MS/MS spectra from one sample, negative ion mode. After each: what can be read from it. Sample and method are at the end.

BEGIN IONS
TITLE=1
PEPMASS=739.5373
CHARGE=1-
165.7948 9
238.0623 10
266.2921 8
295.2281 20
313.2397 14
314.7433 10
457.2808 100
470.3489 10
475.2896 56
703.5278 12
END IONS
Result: Likely formula C42H76O10 ([M-H]-, ion C42H75O10-). RT 500 s. Energy setting: 30.
Peaks:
- m/z 295.2281 C18H31O3-
- m/z 313.2397 C18H33O4-
- m/z 457.2808 C24H41O8-
- m/z 475.2896 C24H43O9-

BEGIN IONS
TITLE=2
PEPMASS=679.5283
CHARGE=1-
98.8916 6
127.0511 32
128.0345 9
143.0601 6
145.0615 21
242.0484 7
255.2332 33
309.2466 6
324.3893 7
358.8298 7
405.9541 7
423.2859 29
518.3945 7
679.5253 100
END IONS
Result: Composition C39H71N2O7-; not identified further. Likely class: Carboxylic acids and derivatives. RT 501 s. Energy setting: 30.
Peaks:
- m/z 127.0511 C5H7N2O2-
- m/z 128.0345 C5H6NO3-
- m/z 145.0615 C5H9N2O3-
- m/z 255.2332 C16H31O2-
- m/z 309.2466 C22H31N-•
- m/z 423.2859 C23H39N2O5-
- m/z 679.5253 C39H71N2O7- (precursor)

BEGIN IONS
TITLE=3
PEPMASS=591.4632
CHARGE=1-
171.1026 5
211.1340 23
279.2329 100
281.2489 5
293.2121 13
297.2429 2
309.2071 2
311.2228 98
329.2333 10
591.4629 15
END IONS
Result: Composition C36H63O6-; not identified further. Likely class: Fatty Acyls. RT 499 s. Energy setting: 30.
Peaks:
- m/z 171.1026 C9H15O3-
- m/z 211.1340 C12H19O3-
- m/z 279.2329 C18H31O2-
- m/z 281.2489 C18H33O2-
- m/z 293.2121 C18H29O3-
- m/z 311.2228 C18H31O4-
- m/z 329.2333 C18H33O5-
- m/z 591.4629 C36H63O6- (precursor)

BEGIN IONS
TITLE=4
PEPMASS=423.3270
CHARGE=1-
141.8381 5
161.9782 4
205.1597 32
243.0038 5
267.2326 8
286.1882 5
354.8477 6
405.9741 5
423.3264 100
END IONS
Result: Likely formula C29H44O2 ([M-H]-, ion C29H43O2-). Likely class: Benzene and substituted derivatives. RT 499 s. Energy setting: 30.
Peaks:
- m/z 205.1597 C14H21O-
- m/z 267.2326 C17H31O2-
- m/z 423.3264 C29H43O2- (precursor)
Candidates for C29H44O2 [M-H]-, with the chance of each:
- Antioxidant 702, CC(C)(C)c1cc(Cc2cc(C(C)(C)C)c(O)c(C(C)(C)C)c2)cc(C(C)(C)C)c1O (0.30)
- CC(C)(C)c1cc(Cc2cc(C(C)(C)C)cc(C(C)(C)C)c2O)c(O)c(C(C)(C)C)c1 (0.06)
- CC(C)(C)CC(C)(C)c1ccc(O)c(Cc2cc(C(C)(C)CC(C)(C)C)ccc2O)c1 (0.06)
- something else (0.58)

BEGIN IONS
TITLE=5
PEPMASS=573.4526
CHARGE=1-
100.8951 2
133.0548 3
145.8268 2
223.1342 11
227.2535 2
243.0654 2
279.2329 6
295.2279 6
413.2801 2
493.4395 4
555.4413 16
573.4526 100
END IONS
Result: Likely formula C36H62O5 ([M-H]-, ion C36H61O5-). RT 501 s. Energy setting: 30.
Peaks:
- m/z 223.1342 C13H19O3-
- m/z 279.2329 C18H31O2-
- m/z 295.2279 C18H31O3-
- m/z 493.4395 C35H57O-
- m/z 555.4413 C36H59O4-
- m/z 573.4526 C36H61O5- (precursor)

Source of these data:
Organism or sample type: Helicoverpa armigera
Instrument: Thermo Fusion Tribrid Orbitrap
Study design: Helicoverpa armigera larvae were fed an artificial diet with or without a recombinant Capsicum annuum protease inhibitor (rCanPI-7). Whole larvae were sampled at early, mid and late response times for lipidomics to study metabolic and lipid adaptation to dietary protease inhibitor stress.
Material: whole larvae
Treatment: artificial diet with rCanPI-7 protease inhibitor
Medium: artificial diet
Time: mid response (12-24 h)
Method: negative mode
Project: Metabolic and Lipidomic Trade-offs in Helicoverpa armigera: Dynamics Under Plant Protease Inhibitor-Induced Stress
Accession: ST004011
